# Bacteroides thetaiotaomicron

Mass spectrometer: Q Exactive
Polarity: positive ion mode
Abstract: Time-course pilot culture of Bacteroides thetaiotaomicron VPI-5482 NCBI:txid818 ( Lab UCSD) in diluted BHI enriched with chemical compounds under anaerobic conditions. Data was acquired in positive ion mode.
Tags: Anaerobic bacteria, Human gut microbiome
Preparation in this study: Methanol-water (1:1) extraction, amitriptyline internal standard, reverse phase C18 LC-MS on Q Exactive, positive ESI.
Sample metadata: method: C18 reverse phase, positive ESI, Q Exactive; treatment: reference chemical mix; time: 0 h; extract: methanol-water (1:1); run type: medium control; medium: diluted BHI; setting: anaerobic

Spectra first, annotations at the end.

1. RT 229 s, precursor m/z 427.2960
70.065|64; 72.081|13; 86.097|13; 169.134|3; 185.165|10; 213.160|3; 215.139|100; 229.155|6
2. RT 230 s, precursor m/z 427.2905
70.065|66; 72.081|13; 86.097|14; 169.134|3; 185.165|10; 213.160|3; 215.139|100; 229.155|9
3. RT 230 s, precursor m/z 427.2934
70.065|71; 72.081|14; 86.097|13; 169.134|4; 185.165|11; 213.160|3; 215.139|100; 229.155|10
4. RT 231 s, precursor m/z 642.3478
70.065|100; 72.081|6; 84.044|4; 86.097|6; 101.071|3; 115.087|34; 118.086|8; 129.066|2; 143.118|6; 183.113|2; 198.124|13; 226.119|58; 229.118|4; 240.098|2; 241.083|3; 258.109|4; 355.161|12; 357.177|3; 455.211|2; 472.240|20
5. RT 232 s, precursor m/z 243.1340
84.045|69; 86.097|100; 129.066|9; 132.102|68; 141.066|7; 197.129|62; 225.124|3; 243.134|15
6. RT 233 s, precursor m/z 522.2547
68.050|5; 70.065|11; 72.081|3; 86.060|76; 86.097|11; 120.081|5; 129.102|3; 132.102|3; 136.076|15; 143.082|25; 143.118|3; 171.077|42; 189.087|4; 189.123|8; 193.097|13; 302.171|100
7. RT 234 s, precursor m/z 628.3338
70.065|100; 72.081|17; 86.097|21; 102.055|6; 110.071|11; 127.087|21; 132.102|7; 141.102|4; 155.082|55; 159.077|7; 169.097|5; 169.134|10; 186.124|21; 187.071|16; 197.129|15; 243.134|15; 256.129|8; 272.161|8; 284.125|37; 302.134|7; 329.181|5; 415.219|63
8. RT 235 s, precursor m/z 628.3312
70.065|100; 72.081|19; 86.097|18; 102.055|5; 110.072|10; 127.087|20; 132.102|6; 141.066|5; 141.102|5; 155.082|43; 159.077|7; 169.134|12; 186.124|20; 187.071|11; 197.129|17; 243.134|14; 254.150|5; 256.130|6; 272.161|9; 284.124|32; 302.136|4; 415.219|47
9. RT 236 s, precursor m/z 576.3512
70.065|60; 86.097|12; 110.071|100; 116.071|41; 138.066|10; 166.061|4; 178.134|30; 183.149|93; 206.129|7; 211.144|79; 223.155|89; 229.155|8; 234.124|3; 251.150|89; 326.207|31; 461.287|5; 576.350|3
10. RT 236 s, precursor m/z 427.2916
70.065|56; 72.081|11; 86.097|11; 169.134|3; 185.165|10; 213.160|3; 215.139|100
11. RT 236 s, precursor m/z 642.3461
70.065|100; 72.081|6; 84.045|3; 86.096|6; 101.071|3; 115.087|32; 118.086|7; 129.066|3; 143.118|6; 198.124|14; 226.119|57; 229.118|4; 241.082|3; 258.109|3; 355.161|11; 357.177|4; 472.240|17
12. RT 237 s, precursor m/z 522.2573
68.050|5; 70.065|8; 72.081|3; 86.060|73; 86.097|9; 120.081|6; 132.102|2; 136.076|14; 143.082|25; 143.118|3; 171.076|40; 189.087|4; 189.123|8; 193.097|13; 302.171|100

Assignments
1 (427.2960): Ion C26H39N2O3+; neutral C26H38N2O3, RDBE 9; structure open.
Peak assignments: m/z 70.065 C4H8N+ | m/z 72.081 C4H10N+ | m/z 86.097 C5H12N+ | m/z 185.165 C10H21N2O+ | m/z 215.139 C10H19N2O3+ | m/z 229.155 C11H21N2O3+ (loss of C15H18)
2 (427.2905): Ion C21H39N4O5+, likely [M+H]+ of C21H38N4O5; structure open. Class: Polypeptides.
Peak assignments: m/z 70.065 C4H8N+ | m/z 72.081 C4H10N+ | m/z 86.097 C5H12N+ | m/z 185.165 C10H21N2O+ | m/z 215.139 C10H19N2O3+ | m/z 229.155 C11H21N2O3+ (loss of C10H18N2O2)
Possible structures for C21H38N4O5 [M+H]+ (probability): CC(C)CC(NC(=O)C(N)C(C)C)C(=O)N1CCCC1C(=O)NC(C(=O)O)C(C)C (0.15) | CCC(C)C(NC(=O)C(N)C(C)C)C(=O)N1CCCC1C(=O)NC(C(=O)O)C(C)C (in silico) (0.07) | not listed (0.78)
3 (427.2934): Ion C21H39N4O5+, likely [M+H]+ of C21H38N4O5; structure open. Class: Polypeptides.
Peak assignments: m/z 70.065 C4H8N+ | m/z 72.081 C4H10N+ | m/z 86.097 C5H12N+ | m/z 185.165 C10H21N2O+ | m/z 215.139 C10H19N2O3+ | m/z 229.155 C11H21N2O3+ (loss of C10H18N2O2)
Possible structures for C21H38N4O5 [M+H]+ (probability): CC(C)CC(NC(=O)C(N)C(C)C)C(=O)N1CCCC1C(=O)NC(C(=O)O)C(C)C (0.15) | CCC(C)C(NC(=O)C(N)C(C)C)C(=O)N1CCCC1C(=O)NC(C(=O)O)C(C)C (in silico) (0.07) | not listed (0.78)
4 (642.3478): Ion C28H48N7O10+, likely [M+H]+ of C28H47N7O10; structure open.
Peak assignments: m/z 70.065 C4H8N+ | m/z 72.081 C4H10N+ | m/z 84.044 C4H6NO+ | m/z 86.097 C5H12N+ | m/z 115.087 C5H11N2O+ | m/z 118.086 C5H12NO2+ | m/z 143.118 C7H15N2O+ | m/z 198.124 C9H16N3O2+ | m/z 226.119 C10H16N3O3+ | m/z 472.240 C20H34N5O8+ (loss of C8H14N2O2)
5 (243.1340): Ion formula C11H19N2O4+; adduct and structure open.
Peak assignments: m/z 84.045 C4H6NO+ (loss of C7H13NO3) | m/z 86.097 C5H12N+ (loss of C6H7NO4) | m/z 129.066 C5H9N2O2+ (loss of C6H10O2) | m/z 132.102 C6H14NO2+ (loss of C5H5NO2) | m/z 141.066 C6H9N2O2+ (loss of C5H10O2) | m/z 197.129 C10H17N2O2+ (loss of CH2O2) | m/z 243.134 C11H19N2O4+ (precursor)
6 (522.2547): Ion C24H36N5O8+, likely [M+H]+ of C24H35N5O8; structure open.
Peak assignments: m/z 68.050 C4H6N+ | m/z 70.065 C4H8N+ | m/z 86.060 C4H8NO+ | m/z 86.097 C5H12N+ | m/z 120.081 C8H10N+ | m/z 136.076 C8H10NO+ | m/z 143.082 C6H11N2O2+ | m/z 171.077 C7H11N2O3+ | m/z 189.123 C8H17N2O3+ | m/z 193.097 C10H13N2O2+ | m/z 302.171 C13H24N3O5+
Possible structures for C24H35N5O8 [M+H]+ (probability): CC(C)CC(NC(=O)CNC(=O)C1CC(O)CN1C(=O)C(Cc1ccc(O)cc1)NC(=O)CN)C(=O)O (in silico) (0.06) | CCC(C)C(NC(=O)CNC(=O)C1CC(O)CN1C(=O)C(Cc1ccc(O)cc1)NC(=O)CN)C(=O)O (in silico) (0.04) | not listed (0.90)
7 (628.3338): Ion C27H46N7O10+, likely [M+H]+ of C27H45N7O10; structure open. Class: Carboxylic acids and derivatives.
Peak assignments: m/z 70.065 C4H8N+ | m/z 72.081 C4H10N+ | m/z 86.097 C5H12N+ | m/z 102.055 C4H8NO2+ | m/z 110.071 C5H8N3+ | m/z 127.087 C6H11N2O+ | m/z 132.102 C6H14NO2+ | m/z 141.102 C7H13N2O+ | m/z 155.082 C7H11N2O2+ | m/z 159.077 C6H11N2O3+ | m/z 169.097 C8H13N2O2+ | m/z 169.134 C9H17N2O+ | m/z 186.124 C8H16N3O2+ | m/z 187.071 C7H11N2O4+ | m/z 197.129 C10H17N2O2+ | m/z 243.134 C11H19N2O4+ | m/z 256.129 C11H18N3O4+ | m/z 302.134 C12H20N3O6+ | m/z 415.219 C18H31N4O7+
8 (628.3312): Ion C27H46N7O10+, likely [M+H]+ of C27H45N7O10; structure open. Class: Carboxylic acids and derivatives.
Peak assignments: m/z 70.065 C4H8N+ | m/z 72.081 C4H10N+ | m/z 86.097 C5H12N+ | m/z 102.055 C4H8NO2+ | m/z 110.072 C5H8N3+ | m/z 127.087 C6H11N2O+ | m/z 132.102 C6H14NO2+ | m/z 141.066 C6H9N2O2+ | m/z 141.102 C7H13N2O+ | m/z 155.082 C7H11N2O2+ | m/z 159.077 C6H11N2O3+ | m/z 169.134 C9H17N2O+ | m/z 186.124 C8H16N3O2+ | m/z 187.071 C7H11N2O4+ | m/z 197.129 C10H17N2O2+ | m/z 243.134 C11H19N2O4+ | m/z 254.150 C12H20N3O3+ | m/z 272.161 C12H22N3O4+ | m/z 415.219 C18H31N4O7+
9 (576.3512): Ion C28H46N7O6+, likely [M+H]+ of C28H45N7O6; structure open. Class: Polypeptides.
Peak assignments: m/z 70.065 C4H8N+ | m/z 86.097 C5H12N+ | m/z 110.071 C5H8N3+ | m/z 116.071 C5H10NO2+ | m/z 138.066 C6H8N3O+ | m/z 166.061 C7H8N3O2+ | m/z 178.134 C10H16N3+ | m/z 183.149 C10H19N2O+ | m/z 206.129 C11H16N3O+ | m/z 211.144 C11H19N2O2+ | m/z 223.155 C11H19N4O+ | m/z 229.155 C11H21N2O3+ | m/z 251.150 C12H19N4O2+ | m/z 326.207 C16H28N3O4+ | m/z 461.287 C23H37N6O4+ (loss of C5H9NO2) | m/z 576.350 C28H46N7O6+ (precursor)
Possible structures for C28H45N7O6 [M+H]+ (probability): CC(C)CC(NC(=O)C1CCCN1C(=O)C(CC(C)C)NC(=O)C(N)Cc1cnc[nH]1)C(=O)N1CCCC1C(=O)O (0.30) | CC(C)CC(N)C(=O)NC(Cc1cnc[nH]1)C(=O)N1CCCC1C(=O)NC(CC(C)C)C(=O)N1CCCC1C(=O)O (in silico) (0.04) | not listed (0.66)
10 (427.2916): Ion C21H39N4O5+, likely [M+H]+ of C21H38N4O5; structure open. Class: Polypeptides.
Peak assignments: m/z 70.065 C4H8N+ | m/z 72.081 C4H10N+ | m/z 86.097 C5H12N+ | m/z 185.165 C10H21N2O+ | m/z 215.139 C10H19N2O3+
Possible structures for C21H38N4O5 [M+H]+ (probability): CC(C)CC(NC(=O)C(N)C(C)C)C(=O)N1CCCC1C(=O)NC(C(=O)O)C(C)C (0.15) | CCC(C)C(NC(=O)C(N)C(C)C)C(=O)N1CCCC1C(=O)NC(C(=O)O)C(C)C (in silico) (0.07) | not listed (0.78)
11 (642.3461): Ion C28H48N7O10+, likely [M+H]+ of C28H47N7O10; structure open.
Peak assignments: m/z 70.065 C4H8N+ | m/z 72.081 C4H10N+ | m/z 86.096 C5H12N+ | m/z 115.087 C5H11N2O+ | m/z 118.086 C5H12NO2+ | m/z 143.118 C7H15N2O+ | m/z 198.124 C9H16N3O2+ | m/z 226.119 C10H16N3O3+ | m/z 472.240 C20H34N5O8+ (loss of C8H14N2O2)
12 (522.2573): Ion C24H36N5O8+, likely [M+H]+ of C24H35N5O8; structure open. Class: Carboxylic acids and derivatives.
Peak assignments: m/z 68.050 C4H6N+ | m/z 70.065 C4H8N+ | m/z 86.060 C4H8NO+ | m/z 86.097 C5H12N+ | m/z 120.081 C8H10N+ | m/z 136.076 C8H10NO+ | m/z 143.082 C6H11N2O2+ | m/z 171.076 C7H11N2O3+ | m/z 189.123 C8H17N2O3+ | m/z 193.097 C10H13N2O2+ | m/z 302.171 C13H24N3O5+
Possible structures for C24H35N5O8 [M+H]+ (probability): CC(C)CC(NC(=O)CNC(=O)C1CC(O)CN1C(=O)C(Cc1ccc(O)cc1)NC(=O)CN)C(=O)O (in silico) (0.06) | CCC(C)C(NC(=O)CNC(=O)C1CC(O)CN1C(=O)C(Cc1ccc(O)cc1)NC(=O)CN)C(=O)O (in silico) (0.04) | not listed (0.90)
